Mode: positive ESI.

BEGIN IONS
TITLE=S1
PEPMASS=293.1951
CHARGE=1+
133.086 100 C6H13O3+
89.060 99 C4H9O2+
97.101 26 C7H13+
275.186 20 C14H27O5+
143.107 17 C8H15O2+
169.122 16
83.086 13 C6H11+
125.096 13 C8H13O+
107.085 12 C8H11+
169.159 9 C11H21O+
73.029 9 C3H5O2+
69.070 8 C5H9+
99.044 8 C5H7O2+
55.055 4 C4H7+
109.101 4 C8H13+
81.070 4
95.085 3
107.070 3
87.044 3
134.089 2
123.117 2
END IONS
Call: C14H29O6+; most likely C14H28O6 as [M+H]+. No structure assigned. Retention 3.4 min.

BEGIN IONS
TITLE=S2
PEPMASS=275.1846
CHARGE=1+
89.060 100 C4H9O2+
133.086 72 C6H13O3+
97.101 29 C7H13+
169.122 22 C10H17O2+
275.184 20 C14H27O5+ precursor
107.085 17 C8H11+
143.107 16 C8H15O2+
99.044 14 C5H7O2+
87.044 13 C4H7O2+
133.065 13 C9H9O+
56.050 12
83.086 10 C6H11+
102.055 10
125.096 9 C8H13O+
69.070 6 C5H9+
73.029 6 C3H5O2+
113.060 5 C6H9O2+
55.055 5 C4H7+
74.060 4
109.101 4
81.070 4
107.070 3
END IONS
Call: Ion formula C14H27O5+; adduct and structure open. Retention 3.4 min.
Ranked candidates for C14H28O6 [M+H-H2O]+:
O=C(CCCCCCCO)OCCOCCOCCO (in silico), p=0.09
CCCCCC(O)CC(=O)OCCOCCOCCO (in silico), p=0.04
not listed, p=0.87

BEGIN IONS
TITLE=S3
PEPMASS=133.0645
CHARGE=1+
133.065 100 C9H9O+ precursor
105.070 59 C8H9+
123.080 32
79.054 13 C6H7+
103.054 7 C8H7+
95.049 3 C6H7O+
106.073 3
124.084 2
86.097 1
END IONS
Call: Ion formula C9H9O+; adduct and structure open. Class: Benzene and substituted derivatives. Possibly formed in the source. Retention 3.4 min.

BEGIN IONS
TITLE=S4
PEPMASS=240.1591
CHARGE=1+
139.075 100 C8H11O2+
195.138 68 C12H19O2+
111.080 30 C7H11O+
57.070 11 C4H9+
89.060 10
91.932 6
73.065 5 C4H9O+
68.957 5
60.010 5
END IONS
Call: Ion formula C13H22NO3+; adduct and structure open. Retention 3.5 min.

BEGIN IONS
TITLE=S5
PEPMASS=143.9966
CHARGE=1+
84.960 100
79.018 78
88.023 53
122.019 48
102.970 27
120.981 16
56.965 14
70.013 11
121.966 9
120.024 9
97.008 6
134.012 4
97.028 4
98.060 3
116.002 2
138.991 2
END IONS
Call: Unassigned. Retention 3.5 min.

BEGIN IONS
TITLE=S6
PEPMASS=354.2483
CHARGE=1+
89.060 100 C4H9O2+
319.211 68 C16H31O6+
169.122 39 C10H17O2+
133.086 39 C6H13O3+
97.101 32 C7H13+
177.112 32 C8H17O4+
143.107 22 C8H15O2+
107.085 16 C8H11+
87.044 13 C4H7O2+
187.133 11 C10H19O3+
83.086 10 C6H11+
125.096 9 C8H13O+
231.158 8
99.044 8 C5H7O2+
113.059 6 C6H9O2+
73.029 6 C3H5O2+
320.215 6
59.049 5 C3H7O+
55.055 4 C4H7+
127.075 2
170.126 2
END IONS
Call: C16H36NO7+; most likely C16H32O7 as [M+NH4]+. No structure assigned. Retention 3.5 min.

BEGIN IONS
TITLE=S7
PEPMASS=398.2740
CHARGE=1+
133.086 100 C6H13O3+
89.060 97 C4H9O2+
363.238 48 C18H35O7+
169.122 47 C10H17O2+
143.107 23 C8H15O2+
97.101 21 C7H13+
73.029 12 C3H5O2+
83.086 12 C6H11+
107.085 12 C8H11+
99.044 11 C5H7O2+
125.096 10 C8H13O+
177.112 9 C8H17O4+
221.139 9 C10H21O5+
87.044 9 C4H7O2+
187.133 8 C10H19O3+
364.241 6
55.055 5 C4H7+
275.184 5
231.159 4
134.089 4
127.075 4
155.070 3
END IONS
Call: C18H40NO8+; most likely C18H36O8 as [M+NH4]+. No structure assigned. Retention 3.6 min.

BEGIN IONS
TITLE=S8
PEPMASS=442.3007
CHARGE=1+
89.060 100 C4H9O2+
133.086 57 C6H13O3+
169.122 53 C10H17O2+
407.264 35 C20H39O8+
177.112 25 C8H17O4+
143.107 17 C8H15O2+
97.101 16 C7H13+
73.029 12 C3H5O2+
87.044 11 C4H7O2+
83.086 11 C6H11+
107.085 10 C8H11+
99.044 7 C5H7O2+
408.267 6
125.096 6 C8H13O+
231.159 5 C12H23O4+
55.055 3
187.133 2
109.101 2
319.211 2
275.185 2
221.138 2
59.050 2
END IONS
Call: C20H44NO9+; most likely C20H40O9 as [M+NH4]+. No structure assigned. Retention 3.7 min.

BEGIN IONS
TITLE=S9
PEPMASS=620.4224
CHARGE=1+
89.060 100 C4H9O2+
133.086 55 C6H13O3+
59.050 24 C3H7O+
87.044 22 C4H7O2+
103.075 11 C5H11O2+
147.102 10 C7H15O3+
155.070 8 C8H11O3+
350.871 6
177.111 6 C8H17O4+
555.273 6
101.060 6 C5H9O2+
83.910 5
114.892 5
57.034 4 C3H5O+
END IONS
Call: C28H62NO13+; most likely C28H58O13 as [M+NH4]+. No structure assigned. Retention 3.7 min.

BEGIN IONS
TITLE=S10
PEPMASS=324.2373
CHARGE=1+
289.200 100 C15H29O5+
89.060 52 C4H9O2+
133.085 39 C6H13O3+
183.138 37
111.117 34 C8H15+
139.112 31 C9H15O+
97.101 28 C7H13+
69.070 27 C5H9+
157.122 8 C9H17O2+
201.149 6
121.101 6 C9H13+
151.097 6 C6H15O4+
95.086 5 C7H11+
55.055 5 C4H7+
239.798 4
81.070 4 C6H9+
87.044 4 C4H7O2+
290.203 4
94.104 4
254.215 4
283.353 4
59.049 4
END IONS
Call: C15H34NO6+; most likely C15H30O6 as [M+NH4]+. No structure assigned. Retention 3.7 min.
Ranked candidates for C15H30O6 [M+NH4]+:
O=C(CCCCCCCCO)OCCOCCOCCO (in silico), p=0.07
O=C(O)CCCCCCCCOCCOCCOCCO (in silico), p=0.03
not listed, p=0.90

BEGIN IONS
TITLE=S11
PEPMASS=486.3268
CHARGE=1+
89.060 100 C4H9O2+
133.086 81 C6H13O3+
169.122 46 C10H17O2+
451.289 21 C22H43O9+
97.101 17 C7H13+
87.044 16 C4H7O2+
177.112 14 C8H17O4+
143.107 14 C8H15O2+
83.086 13 C6H11+
99.044 11 C5H7O2+
125.096 5 C8H13O+
73.029 4 C3H5O2+
221.140 4
73.065 4
231.158 3
107.085 3
290.232 3
117.860 3
113.059 3
394.865 3
81.070 3
103.075 3
END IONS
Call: C22H48NO10+; most likely C22H44O10 as [M+NH4]+. No structure assigned. Retention 3.8 min.

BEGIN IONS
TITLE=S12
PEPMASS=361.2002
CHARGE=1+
283.169 100 C19H23O2+
343.190 40 C21H27O4+
203.106 39 C13H15O2+
265.158 34 C19H21O+
325.181 15
163.076 11 C10H11O2+
105.070 10 C8H9+
97.028 8 C5H5O2+
276.342 8
159.081 8 C11H11O+
186.121 7
145.852 7
64.004 6
END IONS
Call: Ion formula C21H29O5+; adduct and structure open. Retention 3.8 min.

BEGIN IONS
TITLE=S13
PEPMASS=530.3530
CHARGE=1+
89.060 100 C4H9O2+
169.122 74 C10H17O2+
133.086 55 C6H13O3+
97.101 31 C7H13+
83.086 30 C6H11+
125.096 18 C8H13O+
143.106 17 C8H15O2+
177.112 15 C8H17O4+
87.044 15 C4H7O2+
231.159 13 C12H23O4+
187.132 9 C10H19O3+
113.059 8 C6H9O2+
495.315 8 C24H47O10+
73.029 6 C3H5O2+
447.344 5
405.775 5
275.184 5
499.346 4
234.933 4
107.085 4
59.049 4
188.043 4
END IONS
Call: C24H52NO11+; most likely C24H48O11 as [M+NH4]+. No structure assigned. Retention 3.9 min.

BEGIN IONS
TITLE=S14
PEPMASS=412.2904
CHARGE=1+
183.138 100 C11H19O2+
89.060 93 C4H9O2+
377.253 93 C19H37O7+
133.086 60 C6H13O3+
139.112 60 C9H15O+
97.101 37 C7H13+
111.117 28 C8H15+
155.070 26 C8H11O3+
87.044 24 C4H7O2+
69.070 24 C5H9+
157.123 21 C9H17O2+
99.044 21 C5H7O2+
201.148 21 C11H21O3+
121.101 21 C9H13+
289.201 12
95.086 10 C7H11+
59.050 9 C3H7O+
141.054 9 C7H9O3+
113.060 7 C6H9O2+
95.049 6 C6H7O+
73.029 6 C3H5O2+
245.176 6
END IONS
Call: C19H42NO8+; most likely C19H38O8 as [M+NH4]+. No structure assigned. Retention 3.9 min.

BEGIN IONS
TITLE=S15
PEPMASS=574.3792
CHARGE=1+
89.060 100 C4H9O2+
169.122 80 C10H17O2+
133.086 50 C6H13O3+
125.096 29 C8H13O+
155.070 28 C8H11O3+
87.044 25 C4H7O2+
97.101 24 C7H13+
177.112 12 C8H17O4+
99.044 12 C5H7O2+
83.085 11 C6H11+
113.060 9 C6H9O2+
55.055 9 C4H7+
466.722 8
513.266 7
103.039 7 C4H7O3+
136.867 7
509.381 7
71.050 7 C4H7O+
187.132 6
79.912 6
86.033 6
104.124 6
END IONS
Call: C26H56NO12+; most likely C26H52O12 as [M+NH4]+. No structure assigned. Retention 3.9 min.

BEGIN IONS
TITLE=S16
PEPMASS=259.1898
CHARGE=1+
69.070 100 C5H9+
153.127 99 C10H17O+
259.190 61 C14H27O4+ precursor
135.117 56 C10H15+
95.085 39 C7H11+
109.101 34 C8H13+
111.117 34 C8H15+
93.070 26 C7H9+
81.070 23 C6H9+
107.086 23 C8H11+
97.065 21 C6H9O+
83.086 18 C6H11+
197.154 17 C12H21O2+
125.132 13 C9H17+
87.044 12 C4H7O2+
73.029 10 C3H5O2+
57.070 9 C4H9+
111.080 9 C7H11O+
89.060 5
107.070 4 C4H11O3+
55.055 4
67.055 4
END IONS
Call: Tentative composition C14H27O4+. Retention 4.0 min.

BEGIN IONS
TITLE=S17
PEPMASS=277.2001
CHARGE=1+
259.190 100 C14H27O4+
153.127 89
69.070 79 C5H9+
135.117 31 C10H15+
83.086 29 C6H11+
111.117 29 C8H15+
95.085 24 C7H11+
81.070 14 C6H9+
97.065 14 C6H9O+
107.086 14 C8H11+
125.132 13 C9H17+
87.044 12 C4H7O2+
171.138 12 C10H19O2+
197.153 11 C12H21O2+
109.101 11 C8H13+
89.060 9 C4H9O2+
73.029 9 C3H5O2+
93.070 9 C7H9+
57.070 8 C4H9+
260.193 8
111.080 8 C7H11O+
55.055 7 C4H7+
END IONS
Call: C14H29O5+; most likely C14H28O5 as [M+H]+. No structure assigned. Retention 4.0 min.
Ranked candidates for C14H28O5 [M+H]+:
O=C(CCCCCCCCCO)OCCOCCO (in silico), p=0.09
CCCCCCCC(O)CC(=O)OCCOCCO (in silico), p=0.04
not listed, p=0.87

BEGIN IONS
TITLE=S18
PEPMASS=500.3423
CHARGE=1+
89.060 100 C4H9O2+
351.274 79 C18H39O6+
83.086 52 C6H11+
133.086 46 C6H13O3+
195.122 41 C8H19O5+
97.101 30 C7H13+
69.070 18 C5H9+
183.137 15 C11H19O2+
177.112 10 C8H17O4+
57.070 10 C4H9+
139.112 9 C9H15O+
73.028 8 C3H5O2+
352.277 6
447.341 6
458.743 5
121.101 5 C9H13+
122.846 4
194.251 4
234.065 4
END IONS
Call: C23H50NO10+; most likely C23H46O10 as [M+NH4]+. No structure assigned. Retention 4.0 min.

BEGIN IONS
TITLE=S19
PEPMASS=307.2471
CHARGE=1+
83.086 100 C6H11+
89.060 60 C4H9O2+
133.086 31 C6H13O3+
151.097 27 C6H15O4+
69.070 25 C5H9+
55.055 13 C4H7+
57.070 11 C4H9+
81.070 11 C6H9+
95.085 10 C7H11+
97.101 9 C7H13+
70.930 6
109.101 5 C8H13+
END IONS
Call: C16H35O5+; most likely C16H34O5 as [M+H]+. No structure assigned. Retention 4.0 min.
Ranked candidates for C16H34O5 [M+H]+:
10-[2-[2-(2-hydroxyethoxy)ethoxy]ethoxy]decan-1-ol, OCCCCCCCCCCOCCOCCOCCO (in silico), p=0.13
not listed, p=0.87

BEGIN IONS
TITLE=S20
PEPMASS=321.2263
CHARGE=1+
153.127 100 C10H17O+
69.070 77 C5H9+
303.216 65 C16H31O5+
197.153 58
89.060 52 C4H9O2+
135.117 41 C10H15+
133.086 31 C6H13O3+
111.117 31 C8H15+
83.086 23 C6H11+
109.101 23 C8H13+
151.096 23 C6H15O4+
95.085 22 C7H11+
81.070 19 C6H9+
107.086 15 C8H11+
97.065 15 C6H9O+
93.070 14 C7H9+
73.028 10 C3H5O2+
99.044 10 C5H7O2+
87.044 10 C4H7O2+
215.164 9 C12H23O3+
111.080 9 C7H11O+
125.132 8 C9H17+
END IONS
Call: C16H33O6+; most likely C16H32O6 as [M+H]+. No structure assigned. Retention 4.1 min.

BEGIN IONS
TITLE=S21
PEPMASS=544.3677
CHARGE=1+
89.060 100 C4H9O2+
133.086 69 C6H13O3+
395.299 58 C20H43O7+
83.086 55 C6H11+
239.148 26 C10H23O6+
97.101 17 C7H13+
183.138 10 C11H19O2+
69.070 9 C5H9+
177.112 8 C8H17O4+
87.044 7 C4H7O2+
55.055 7 C4H7+
155.069 7 C8H11O3+
503.118 6
478.571 5
272.095 5
312.092 5
430.400 5
99.044 5 C5H7O2+
218.747 4
END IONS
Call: C25H54NO11+; most likely C25H50O11 as [M+NH4]+. No structure assigned. Retention 4.1 min.

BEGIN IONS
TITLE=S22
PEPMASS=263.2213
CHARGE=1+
83.086 100 C6H11+
69.070 23 C5H9+
57.070 22 C4H9+
97.101 20 C7H13+
55.055 15 C4H7+
89.060 15
107.070 5 C4H11O3+
81.070 4
249.004 3
212.168 3
95.085 3
92.088 3
263.221 3 C14H31O4+ precursor
END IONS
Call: C14H31O4+; most likely C14H30O4 as [M+H]+. No structure assigned. Retention 4.1 min.
Ranked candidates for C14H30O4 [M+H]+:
1-[2-(2-hydroxyethoxy)ethoxy]decan-2-ol, CCCCCCCCC(O)COCCOCCO, p=0.08
OCCCCCCCCCCOCCOCCO (in silico), p=0.07
not listed, p=0.85

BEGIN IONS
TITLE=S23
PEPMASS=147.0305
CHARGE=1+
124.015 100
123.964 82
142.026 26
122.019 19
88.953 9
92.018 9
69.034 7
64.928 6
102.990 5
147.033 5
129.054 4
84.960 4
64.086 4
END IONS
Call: Unassigned. Retention 4.1 min.

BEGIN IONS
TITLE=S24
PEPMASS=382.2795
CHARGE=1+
347.243 100 C18H35O6+
153.127 96 C10H17O+
197.153 81 C12H21O2+
89.060 56 C4H9O2+
69.070 42 C5H9+
135.117 38 C10H15+
111.117 26 C8H15+
195.122 22 C8H19O5+
133.086 21 C6H13O3+
259.190 20
95.085 19 C7H11+
215.164 19
109.101 18 C8H13+
107.085 15 C8H11+
81.070 14 C6H9+
97.065 13 C6H9O+
83.086 13 C6H11+
93.070 11 C7H9+
177.112 10 C8H17O4+
171.138 10 C10H19O2+
348.246 10
73.029 8 C3H5O2+
END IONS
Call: C18H40NO7+; most likely C18H36O7 as [M+NH4]+. No structure assigned. Retention 4.1 min.
Ranked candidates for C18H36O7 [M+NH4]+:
O=C(CCCCCCCCCO)OCCOCCOCCOCCO, p=0.28
not listed, p=0.72

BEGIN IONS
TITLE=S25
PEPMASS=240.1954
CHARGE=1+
205.159 100 C14H21O+
187.148 85 C14H19+
240.196 59 C14H26NO2+ precursor
145.101 46 C11H13+
133.101 21
91.054 12 C7H7+
206.162 8
131.085 7 C10H11+
188.152 6
159.117 4
223.169 4
73.065 3
105.070 3
END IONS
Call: Ion formula C14H26NO2+; adduct and structure open. Retention 4.2 min.

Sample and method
Organism or sample type: Homo sapiens
Mass spectrometer: Q Exactive
Study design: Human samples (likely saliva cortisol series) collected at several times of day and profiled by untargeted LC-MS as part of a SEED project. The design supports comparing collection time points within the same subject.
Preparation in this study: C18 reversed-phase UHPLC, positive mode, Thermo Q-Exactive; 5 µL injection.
Run details: time: 12:00; method: C18 reversed-phase, positive mode, Q Exactive
Project: SEED - - part 1 Jan 2018
Repository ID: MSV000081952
